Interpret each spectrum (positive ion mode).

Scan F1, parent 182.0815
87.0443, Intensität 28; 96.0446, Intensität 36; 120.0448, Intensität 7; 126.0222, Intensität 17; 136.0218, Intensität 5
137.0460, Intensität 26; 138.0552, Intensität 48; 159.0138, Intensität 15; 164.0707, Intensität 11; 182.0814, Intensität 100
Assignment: Ion formula C9H12NO3+; adduct and structure open. RT 0.5 min.
Assigned peaks: 182.0814 = precursor; 164.0707 = C9H10NO2+ loss of H2O; 138.0552 = C7H8NO2+ loss of C2H4O; 120.0448 = C7H6NO+ loss of C2H6O2; 96.0446 = C5H6NO+ loss of C4H6O2; 87.0443 = C4H7O2+ loss of C5H5NO

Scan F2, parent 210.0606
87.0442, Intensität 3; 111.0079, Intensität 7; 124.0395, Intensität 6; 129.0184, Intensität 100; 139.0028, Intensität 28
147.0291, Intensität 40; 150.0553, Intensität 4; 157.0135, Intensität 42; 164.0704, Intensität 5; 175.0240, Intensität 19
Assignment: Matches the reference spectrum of Citric acid. Formula C6H8O7, ion [M+NH4]+, structure O=C(O)CC(O)(CC(=O)O)C(=O)O. (Organic acids and derivatives > Carboxylic acids and derivatives). RT 0.5 min.
Assigned peaks: 175.0240 = C6H7O6+ loss of H2O + NH3; 157.0135 = C6H5O5+ loss of 2 H2O + NH3; 147.0291 = C5H7O5+ loss of CH5NO2; 129.0184 = C5H5O4+ loss of CH7NO3; 111.0079 = C5H3O3+ loss of CH9NO4

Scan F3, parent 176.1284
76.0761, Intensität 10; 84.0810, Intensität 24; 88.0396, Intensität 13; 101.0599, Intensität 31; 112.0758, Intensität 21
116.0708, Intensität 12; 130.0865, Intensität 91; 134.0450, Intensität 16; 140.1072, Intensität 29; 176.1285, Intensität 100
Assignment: Ion C8H18NO3+, likely [M+H]+ of C8H17NO3; structure open. RT 0.5 min.
Assigned peaks: 176.1285 = precursor; 140.1072 = C8H14NO+ loss of 2 H2O; 130.0865 = C6H12NO2+ loss of C2H6O; 116.0708 = C5H10NO2+ loss of C3H8O; 112.0758 = C6H10NO+ loss of C2H8O2; 101.0599 = C5H9O2+ loss of C3H9NO; 88.0396 = C3H6NO2+ loss of C5H12O; 84.0810 = C5H10N+ loss of C3H8O3; 76.0761 = C3H10NO+ loss of C5H8O2
Structure candidates for C8H17NO3 [M+H]+, most likely first: 5-(3-hydroxypropylamino)pentanoic acid, O=C(O)CCCCNCCCO, p=0.26; not listed, p=0.74

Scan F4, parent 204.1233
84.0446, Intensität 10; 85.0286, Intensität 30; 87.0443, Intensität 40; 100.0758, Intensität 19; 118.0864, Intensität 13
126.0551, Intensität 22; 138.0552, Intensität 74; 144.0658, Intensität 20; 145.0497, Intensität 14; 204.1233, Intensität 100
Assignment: Ion formula C9H18NO4+; adduct and structure open. RT 0.6 min.
Assigned peaks: 204.1233 = precursor; 145.0497 = C6H9O4+ loss of C3H9N; 144.0658 = C6H10NO3+ loss of C3H8O; 138.0552 = C7H8NO2+ loss of C2H10O2; 126.0551 = C6H8NO2+ loss of C3H10O2; 118.0864 = C5H12NO2+ loss of C4H6O2; 100.0758 = C5H10NO+ loss of C4H8O3; 87.0443 = C4H7O2+ loss of C5H11NO2; 85.0286 = C4H5O2+ loss of C5H13NO2; 84.0446 = C4H6NO+ loss of C5H12O3

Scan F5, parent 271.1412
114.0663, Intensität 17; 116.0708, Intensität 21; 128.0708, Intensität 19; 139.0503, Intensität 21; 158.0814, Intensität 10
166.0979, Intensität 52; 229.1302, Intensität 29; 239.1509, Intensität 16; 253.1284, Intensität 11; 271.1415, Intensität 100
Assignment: Ion C11H19N4O4+, likely [M+H]+ of C11H18N4O4; structure open. Likely class: Carboxylic acids and derivatives. RT 0.6 min.
Assigned peaks: 271.1415 = precursor; 229.1302 = C9H17N4O3+ loss of C2H2O; 166.0979 = C8H12N3O+ loss of C3H7NO3; 158.0814 = C7H12NO3+ loss of C4H7N3O; 139.0503 = C6H7N2O2+ loss of C5H12N2O2; 128.0708 = C6H10NO2+ loss of C5H9N3O2; 116.0708 = C5H10NO2+ loss of C6H9N3O2; 114.0663 = C4H8N3O+ loss of C7H11NO3
Structure candidates for C11H18N4O4 [M+H]+, most likely first: CC(=O)NC(CCCN=C1NC(=O)C(C)N1)C(=O)O (in silico), p=0.17; not listed, p=0.83

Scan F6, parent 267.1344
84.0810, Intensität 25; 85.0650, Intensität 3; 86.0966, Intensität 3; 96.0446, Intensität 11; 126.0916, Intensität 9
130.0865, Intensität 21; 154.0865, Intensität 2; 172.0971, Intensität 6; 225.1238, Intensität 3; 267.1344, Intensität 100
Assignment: Ion C13H19N2O4+, likely [M+H]+ of C13H18N2O4; structure open. Likely class: Carboxylic acids and derivatives. RT 0.6 min.
Assigned peaks: 267.1344 = precursor; 225.1238 = C11H17N2O3+ loss of C2H2O; 172.0971 = C8H14NO3+ loss of C5H5NO; 154.0865 = C8H12NO2+ loss of C5H7NO2; 130.0865 = C6H12NO2+ loss of C7H7NO2; 126.0916 = C7H12NO+ loss of C6H7NO3; 96.0446 = C5H6NO+ loss of C8H13NO3; 86.0966 = C5H12N+ loss of C8H7NO4; 85.0650 = C5H9O+ loss of C8H10N2O3; 84.0810 = C5H10N+ loss of C8H9NO4
Structure candidates for C13H18N2O4 [M+H]+, most likely first: CC(=O)NC(CCCCn1ccc(=O)cc1)C(=O)O (in silico), p=0.12; CC(=O)NC(CCCC[n+]1cccc(O)c1)C(=O)[O-] (in silico), p=0.03; not listed, p=0.85

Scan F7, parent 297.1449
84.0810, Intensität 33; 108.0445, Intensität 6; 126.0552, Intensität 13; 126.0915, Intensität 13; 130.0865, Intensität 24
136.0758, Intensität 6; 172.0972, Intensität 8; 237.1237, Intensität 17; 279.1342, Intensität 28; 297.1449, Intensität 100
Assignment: Ion formula C14H21N2O5+; adduct and structure open. Likely class: Carboxylic acids and derivatives. RT 0.6 min.
Assigned peaks: 297.1449 = precursor; 279.1342 = C14H19N2O4+ loss of H2O; 237.1237 = C12H17N2O3+ loss of C2H4O2; 172.0972 = C8H14NO3+ loss of C6H7NO2; 136.0758 = C8H10NO+ loss of C6H11NO4; 130.0865 = C6H12NO2+ loss of C8H9NO3; 126.0915 = C7H12NO+ loss of C7H9NO4; 126.0552 = C6H8NO2+ loss of C8H13NO3; 108.0445 = C6H6NO+ loss of C8H15NO4; 84.0810 = C5H10N+
Structure candidates, most likely first: CC(=O)NC(CCCC[n+]1ccc(CO)c(O)c1)C(=O)O as [M]+, p=0.10; CC(=O)NC(CCCC[n+]1cc(O)cc(CO)c1)C(=O)O as [M]+, p=0.08; CC(=O)NC(CCCC[n+]1cc([O-])ccc1CO)C(=O)O as [M]+, p=0.07; not listed, p=0.75

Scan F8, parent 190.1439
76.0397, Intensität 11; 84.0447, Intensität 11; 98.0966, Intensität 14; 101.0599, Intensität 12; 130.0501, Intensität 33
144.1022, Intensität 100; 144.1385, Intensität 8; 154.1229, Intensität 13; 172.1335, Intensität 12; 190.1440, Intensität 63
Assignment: Ion C9H20NO3+, likely [M+H]+ of C9H19NO3; structure open. RT 0.7 min.
Assigned peaks: 190.1440 = precursor; 172.1335 = C9H18NO2+ loss of H2O; 154.1229 = C9H16NO+ loss of 2 H2O; 144.1385 = C8H18NO+ loss of CH2O2; 144.1022 = C7H14NO2+ loss of C2H6O; 101.0599 = C5H9O2+ loss of C4H11NO; 98.0966 = C6H12N+ loss of C3H8O3; 84.0447 = C4H6NO+ loss of C5H14O2; 76.0397 = C2H6NO2+ loss of C7H14O
Structure candidates for C9H19NO3 [M+H]+, most likely first: CC(C)CC(NC(C)CO)C(=O)O, p=0.05; 2-(2-hydroxypropylamino)-4-methylpentanoic acid, CC(C)CC(NCC(C)O)C(=O)O, p=0.05; not listed, p=0.90

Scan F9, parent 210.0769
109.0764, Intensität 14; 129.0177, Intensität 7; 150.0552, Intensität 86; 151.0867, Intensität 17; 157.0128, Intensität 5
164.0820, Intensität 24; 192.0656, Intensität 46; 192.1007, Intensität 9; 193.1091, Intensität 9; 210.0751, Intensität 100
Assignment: Ion C10H12NO4+, likely [M+H]+ of C10H11NO4; structure open. RT 0.7 min.
Assigned peaks: 210.0751 = precursor; 192.0656 = C10H10NO3+ loss of H2O; 150.0552 = C8H8NO2+ loss of C2H4O2; 129.0177 = C5H5O4+ loss of C5H7N

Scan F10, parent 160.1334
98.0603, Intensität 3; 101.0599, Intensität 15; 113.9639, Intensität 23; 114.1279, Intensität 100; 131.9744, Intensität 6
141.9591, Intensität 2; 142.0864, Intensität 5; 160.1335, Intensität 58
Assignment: Ion formula C8H18NO2+; adduct and structure open. Likely class: Carboxylic acids and derivatives. RT 0.7 min.
Assigned peaks: 160.1335 = precursor; 114.1279 = C7H16N+ loss of CH2O2; 101.0599 = C5H9O2+ loss of C3H9N

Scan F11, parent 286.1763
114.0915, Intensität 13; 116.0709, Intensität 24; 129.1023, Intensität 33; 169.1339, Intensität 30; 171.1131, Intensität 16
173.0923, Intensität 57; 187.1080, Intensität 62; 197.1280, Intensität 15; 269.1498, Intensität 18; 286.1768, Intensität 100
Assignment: Ion C13H24N3O4+, likely [M+H]+ of C13H23N3O4; structure open. RT 0.7 min.
Assigned peaks: 286.1768 = precursor; 269.1498 = C13H21N2O4+ loss of NH3; 197.1280 = C10H17N2O2+ loss of C3H7NO2; 187.1080 = C8H15N2O3+ loss of C5H9NO; 173.0923 = C7H13N2O3+ loss of C6H11NO; 171.1131 = C8H15N2O2+ loss of C5H9NO2; 169.1339 = C9H17N2O+ loss of C4H7NO3; 129.1023 = C6H13N2O+ loss of C7H11NO3; 116.0709 = C5H10NO2+ loss of C8H14N2O2; 114.0915 = C6H12NO+ loss of C7H12N2O3
Structure candidates for C13H23N3O4 [M+H]+, most likely first: NCCCCCC(=O)NCC(=O)N1CCCC1C(=O)O, p=0.30; CC(C)CC(N)C(=O)NCC(=O)N1CCCC1C(=O)O, p=0.10; not listed, p=0.60

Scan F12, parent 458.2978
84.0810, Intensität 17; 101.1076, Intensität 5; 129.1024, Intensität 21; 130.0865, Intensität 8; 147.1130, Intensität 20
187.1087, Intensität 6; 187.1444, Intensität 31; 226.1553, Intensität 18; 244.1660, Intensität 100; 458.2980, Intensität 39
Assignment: Ion formula C21H40N5O6+; adduct and structure open. Likely class: Polypeptides. RT 0.7 min.
Assigned peaks: 458.2980 = precursor; 244.1660 = C11H22N3O3+; 226.1553 = C11H20N3O2+; 187.1444 = C9H19N2O2+; 187.1087 = C8H15N2O3+; 147.1130 = C6H15N2O2+; 130.0865 = C6H12NO2+; 129.1024 = C6H13N2O+; 101.1076 = C5H13N2+; 84.0810 = C5H10N+

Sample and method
Sample origin: Mus musculus
Mass spectrometer: Q Exactive
Preparation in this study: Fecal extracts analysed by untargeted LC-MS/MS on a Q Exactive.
Treatment: vehicle
Medium: normal chow diet
Material: feces
Data set: BSH diet mouse fecal QE
MassIVE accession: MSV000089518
